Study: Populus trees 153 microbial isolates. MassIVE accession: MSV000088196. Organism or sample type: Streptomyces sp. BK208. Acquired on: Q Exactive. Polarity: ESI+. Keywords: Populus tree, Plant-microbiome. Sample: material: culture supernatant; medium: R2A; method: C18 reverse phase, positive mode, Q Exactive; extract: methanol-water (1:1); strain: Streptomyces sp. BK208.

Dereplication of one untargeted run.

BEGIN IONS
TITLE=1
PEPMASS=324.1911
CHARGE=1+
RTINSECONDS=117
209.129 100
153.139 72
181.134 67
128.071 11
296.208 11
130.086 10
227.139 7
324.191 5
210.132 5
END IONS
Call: C16H26N3O4+; most likely C16H25N3O4 as [M+H]+. No structure assigned. Class: Carboxylic acids and derivatives.
Fragment ions: 128.071 = C6H10NO2+; 130.086 = C6H12NO2+; 153.139 = C9H17N2+; 181.134 = C10H17N2O+; 209.129 = C11H17N2O2+; 227.139 = C11H19N2O3+ (C5H7NO lost); 324.191 = precursor

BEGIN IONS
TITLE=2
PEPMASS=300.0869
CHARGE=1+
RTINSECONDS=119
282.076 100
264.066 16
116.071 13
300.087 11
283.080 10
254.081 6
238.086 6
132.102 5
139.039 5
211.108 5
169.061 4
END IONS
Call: Tentative composition C16H14NO5+.
Fragment ions: 139.039 = C7H7O3+; 238.086 = C15H12NO2+ (CH2O3 lost); 254.081 = C15H12NO3+ (CH2O2 lost); 264.066 = C16H10NO3+ (2 H2O lost); 282.076 = C16H12NO4+ (H2O lost); 300.087 = precursor

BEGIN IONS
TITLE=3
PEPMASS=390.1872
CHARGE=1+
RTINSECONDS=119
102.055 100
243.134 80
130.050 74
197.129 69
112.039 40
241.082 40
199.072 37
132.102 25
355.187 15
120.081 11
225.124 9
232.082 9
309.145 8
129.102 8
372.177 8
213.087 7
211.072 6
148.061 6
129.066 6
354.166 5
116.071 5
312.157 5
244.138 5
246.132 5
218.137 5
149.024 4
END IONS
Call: C16H28N3O8+; most likely C16H27N3O8 as [M+H]+. No structure assigned.
Fragment ions: 102.055 = C4H8NO2+; 112.039 = C5H6NO2+; 116.071 = C5H10NO2+; 129.066 = C5H9N2O2+; 129.102 = C6H13N2O+; 130.050 = C5H8NO3+; 132.102 = C6H14NO2+; 148.061 = C5H10NO4+; 149.024 = C8H5O3+; 197.129 = C10H17N2O2+; 199.072 = C8H11N2O4+; 211.072 = C9H11N2O4+; 213.087 = C9H13N2O4+; 225.124 = C11H17N2O3+; 232.082 = C9H14NO6+; 241.082 = C10H13N2O5+; 243.134 = C11H19N2O4+; 309.145 = C15H21N2O5+ (CH7NO3 lost); 354.166 = C16H24N3O6+ (2 H2O lost); 372.177 = C16H26N3O7+ (H2O lost)

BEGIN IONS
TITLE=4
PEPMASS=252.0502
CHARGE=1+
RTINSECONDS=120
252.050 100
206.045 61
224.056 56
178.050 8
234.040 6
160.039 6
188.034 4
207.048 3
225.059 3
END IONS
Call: C11H10NO6+; most likely C11H9NO6 as [M+H]+. No structure assigned.
Fragment ions: 160.039 = C9H6NO2+ (C2H4O4 lost); 178.050 = C9H8NO3+ (C2H2O3 lost); 188.034 = C10H6NO3+ (CH2O2 + H2O lost); 206.045 = C10H8NO4+ (CH2O2 lost); 224.056 = C10H10NO5+ (CO lost); 234.040 = C11H8NO5+ (H2O lost); 252.050 = precursor
Ranked candidates for C11H9NO6 [M+H]+: O=C(O)c1cc(C(=O)O)c2c(n1)C(O)C(O)C=C2 (in silico), p=0.13; something else, p=0.87

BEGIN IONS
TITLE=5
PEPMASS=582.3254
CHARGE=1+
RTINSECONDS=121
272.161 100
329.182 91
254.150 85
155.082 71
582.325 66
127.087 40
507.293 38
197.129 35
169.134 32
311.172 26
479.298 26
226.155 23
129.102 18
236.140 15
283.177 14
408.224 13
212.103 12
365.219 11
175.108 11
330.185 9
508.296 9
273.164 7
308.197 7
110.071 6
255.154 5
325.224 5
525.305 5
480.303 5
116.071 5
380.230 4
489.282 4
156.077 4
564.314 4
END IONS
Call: C26H44N7O8+; most likely C26H43N7O8 as [M+H]+. No structure assigned. Class: Polypeptides.
Fragment ions: 110.071 = C5H8N3+; 116.071 = C5H10NO2+; 127.087 = C6H11N2O+; 129.102 = C6H13N2O+; 155.082 = C7H11N2O2+; 156.077 = C6H10N3O2+; 169.134 = C9H17N2O+; 175.108 = C7H15N2O3+; 197.129 = C10H17N2O2+; 212.103 = C9H14N3O3+; 226.155 = C11H20N3O2+; 236.140 = C12H18N3O2+; 254.150 = C12H20N3O3+; 272.161 = C12H22N3O4+; 283.177 = C13H23N4O3+; 308.197 = C16H26N3O3+; 311.172 = C14H23N4O4+; 325.224 = C16H29N4O3+; 329.182 = C14H25N4O5+; 408.224 = C19H30N5O5+; 479.298 = C23H39N6O5+; 489.282 = C24H37N6O5+ (C2H7NO3 lost); 507.293 = C24H39N6O6+ (C2H5NO2 lost); 564.314 = C26H42N7O7+ (H2O lost); 582.325 = precursor

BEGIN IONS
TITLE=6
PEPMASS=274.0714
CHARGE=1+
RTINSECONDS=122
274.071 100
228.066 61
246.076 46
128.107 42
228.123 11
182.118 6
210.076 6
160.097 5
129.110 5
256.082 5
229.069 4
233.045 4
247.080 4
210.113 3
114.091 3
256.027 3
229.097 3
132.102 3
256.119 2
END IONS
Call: C14H12NO5+; most likely C14H11NO5 as [M+H]+. No structure assigned.
Fragment ions: 228.066 = C13H10NO3+ (CH2O2 lost); 233.045 = C12H9O5+ (C2H3N lost); 246.076 = C13H12NO4+ (CO lost); 274.071 = precursor

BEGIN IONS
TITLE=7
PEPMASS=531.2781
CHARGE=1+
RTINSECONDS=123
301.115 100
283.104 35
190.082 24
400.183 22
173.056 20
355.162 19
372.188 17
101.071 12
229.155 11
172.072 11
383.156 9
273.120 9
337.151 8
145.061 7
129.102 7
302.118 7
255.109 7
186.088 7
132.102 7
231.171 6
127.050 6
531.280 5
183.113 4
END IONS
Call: C22H39N6O9+; most likely C22H38N6O9 as [M+H]+. No structure assigned.
Fragment ions: 101.071 = C4H9N2O+; 127.050 = C5H7N2O2+; 129.102 = C6H13N2O+; 132.102 = C6H14NO2+; 145.061 = C5H9N2O3+; 172.072 = C6H10N3O3+; 173.056 = C6H9N2O4+; 183.113 = C9H15N2O2+; 186.088 = C7H12N3O3+; 190.082 = C6H12N3O4+; 229.155 = C11H21N2O3+; 231.171 = C11H23N2O3+; 255.109 = C10H15N4O4+; 273.120 = C10H17N4O5+; 283.104 = C11H15N4O5+; 301.115 = C11H17N4O6+; 337.151 = C15H21N4O5+; 355.162 = C15H23N4O6+; 372.188 = C15H26N5O6+; 383.156 = C16H23N4O7+; 400.183 = C16H26N5O7+; 531.280 = precursor

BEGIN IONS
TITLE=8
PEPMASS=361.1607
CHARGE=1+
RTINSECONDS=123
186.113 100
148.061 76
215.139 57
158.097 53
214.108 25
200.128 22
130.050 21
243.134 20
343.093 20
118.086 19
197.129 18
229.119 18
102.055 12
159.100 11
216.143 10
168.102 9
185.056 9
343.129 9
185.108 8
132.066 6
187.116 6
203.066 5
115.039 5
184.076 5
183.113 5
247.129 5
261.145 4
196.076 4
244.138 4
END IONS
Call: C15H25N2O8+; most likely C15H24N2O8 as [M+H]+. No structure assigned. Class: Carboxylic acids and derivatives.
Fragment ions: 102.055 = C4H8NO2+; 115.039 = C5H7O3+; 118.086 = C5H12NO2+; 130.050 = C5H8NO3+; 132.066 = C5H10NO3+; 148.061 = C5H10NO4+; 158.097 = C11H12N+; 168.102 = C9H14NO2+; 183.113 = C9H15N2O2+; 184.076 = C12H10NO+; 185.056 = C7H9N2O4+; 185.108 = C12H13N2+; 186.113 = C9H16NO3+; 196.076 = C13H10NO+; 197.129 = C10H17N2O2+; 200.128 = C10H18NO3+; 203.066 = C7H11N2O5+; 214.108 = C10H16NO4+; 215.139 = C10H19N2O3+; 229.119 = C10H17N2O4+; 243.134 = C11H19N2O4+; 247.129 = C10H19N2O5+; 261.145 = C11H21N2O5+

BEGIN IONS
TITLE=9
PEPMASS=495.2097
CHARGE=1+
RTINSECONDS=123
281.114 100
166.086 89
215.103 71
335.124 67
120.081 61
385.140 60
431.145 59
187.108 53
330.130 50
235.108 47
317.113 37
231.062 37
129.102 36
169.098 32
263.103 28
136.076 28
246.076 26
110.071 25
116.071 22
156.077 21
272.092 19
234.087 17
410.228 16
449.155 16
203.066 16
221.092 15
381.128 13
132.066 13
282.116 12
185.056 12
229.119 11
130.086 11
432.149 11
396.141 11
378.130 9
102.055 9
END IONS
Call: C22H31N4O9+; most likely C22H30N4O9 as [M+H]+. No structure assigned. Class: Polypeptides.
Fragment ions: 102.055 = C4H8NO2+; 110.071 = C5H8N3+; 116.071 = C5H10NO2+; 129.102 = C6H13N2O+; 130.086 = C6H12NO2+; 132.066 = C5H10NO3+; 136.076 = C8H10NO+; 156.077 = C6H10N3O2+; 166.086 = C9H12NO2+; 169.098 = C8H13N2O2+; 185.056 = C7H9N2O4+; 187.108 = C8H15N2O3+; 203.066 = C7H11N2O5+; 215.103 = C9H15N2O4+; 221.092 = C11H13N2O3+; 229.119 = C10H17N2O4+; 231.062 = C8H11N2O6+; 234.087 = C11H12N3O3+; 235.108 = C12H15N2O3+; 246.076 = C13H12NO4+; 263.103 = C13H15N2O4+; 272.092 = C15H14NO4+; 281.114 = C13H17N2O5+; 317.113 = C16H17N2O5+; 330.130 = C13H20N3O7+; 335.124 = C16H19N2O6+; 378.130 = C17H20N3O7+; 381.128 = C17H21N2O8+; 385.140 = C20H21N2O6+; 396.141 = C17H22N3O8+ (C5H9NO lost); 431.145 = C21H23N2O8+ (CH8N2O lost); 449.155 = C21H25N2O9+ (CH6N2 lost)
Ranked candidates for C22H30N4O9 [M+H]+: CC(C)C(N)C(=O)NC(CC(=O)O)C(=O)NC(CC(=O)O)C(=O)NC(Cc1ccccc1)C(=O)O (in silico), p=0.16; something else, p=0.84

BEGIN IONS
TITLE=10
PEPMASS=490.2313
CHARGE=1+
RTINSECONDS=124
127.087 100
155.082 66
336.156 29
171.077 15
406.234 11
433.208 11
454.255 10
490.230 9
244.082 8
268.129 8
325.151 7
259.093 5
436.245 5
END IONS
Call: C23H32N5O7+; most likely C23H31N5O7 as [M+H]+. No structure assigned.
Fragment ions: 127.087 = C6H11N2O+; 155.082 = C7H11N2O2+; 171.077 = C7H11N2O3+; 244.082 = C10H14NO6+; 259.093 = C10H15N2O6+; 268.129 = C12H18N3O4+; 325.151 = C14H21N4O5+; 336.156 = C16H22N3O5+; 406.234 = C21H32N3O5+ (C2N2O2 lost); 433.208 = C21H29N4O6+ (C2H3NO lost); 490.230 = precursor
Ranked candidates for C23H31N5O7 [M+H]+: NCC(=O)N1CCCC1C(=O)N1CC(O)CC1C(=O)NCC(=O)NC(Cc1ccccc1)C(=O)O (in silico), p=0.19; something else, p=0.81

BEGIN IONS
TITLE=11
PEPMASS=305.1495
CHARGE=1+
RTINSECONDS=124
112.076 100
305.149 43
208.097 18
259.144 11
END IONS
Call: Composition C16H21N2O4+; not identified further. Class: Carboxylic acids and derivatives. May be an in-source fragment.
Fragment ions: 112.076 = C6H10NO+; 208.097 = C11H14NO3+ (C5H7NO lost); 259.144 = C15H19N2O2+ (CH2O2 lost); 305.149 = precursor

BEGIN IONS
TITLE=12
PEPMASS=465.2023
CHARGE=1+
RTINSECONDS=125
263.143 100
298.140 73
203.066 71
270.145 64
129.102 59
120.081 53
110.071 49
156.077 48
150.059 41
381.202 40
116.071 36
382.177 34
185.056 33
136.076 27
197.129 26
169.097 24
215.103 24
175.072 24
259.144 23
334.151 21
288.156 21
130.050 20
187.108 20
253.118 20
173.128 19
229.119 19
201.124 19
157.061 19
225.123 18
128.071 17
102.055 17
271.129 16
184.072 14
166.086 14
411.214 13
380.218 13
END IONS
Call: C18H33N4O8S+; most likely C18H32N4O8S as [M+H]+. No structure assigned. Class: Polypeptides.
Fragment ions: 102.055 = C4H8NO2+; 110.071 = C5H8N3+; 116.071 = C5H10NO2+; 128.071 = C6H10NO2+; 129.102 = C6H13N2O+; 130.050 = C5H8NO3+; 136.076 = C8H10NO+; 150.059 = C5H12NO2S+; 156.077 = C6H10N3O2+; 157.061 = C6H9N2O3+; 166.086 = C9H12NO2+; 169.097 = C8H13N2O2+; 173.128 = C8H17N2O2+; 175.072 = C6H11N2O4+; 184.072 = C7H10N3O3+; 185.056 = C7H9N2O4+; 187.108 = C8H15N2O3+; 197.129 = C10H17N2O2+; 201.124 = C9H17N2O3+; 203.066 = C7H11N2O5+; 215.103 = C9H15N2O4+; 225.123 = C11H17N2O3+; 229.119 = C10H17N2O4+; 253.118 = C12H17N2O4+; 259.144 = C15H19N2O2+; 263.143 = C11H23N2O3S+; 270.145 = C12H20N3O4+; 271.129 = C12H19N2O5+; 288.156 = C12H22N3O5+; 298.140 = C13H20N3O5+; 334.151 = C14H24NO8+
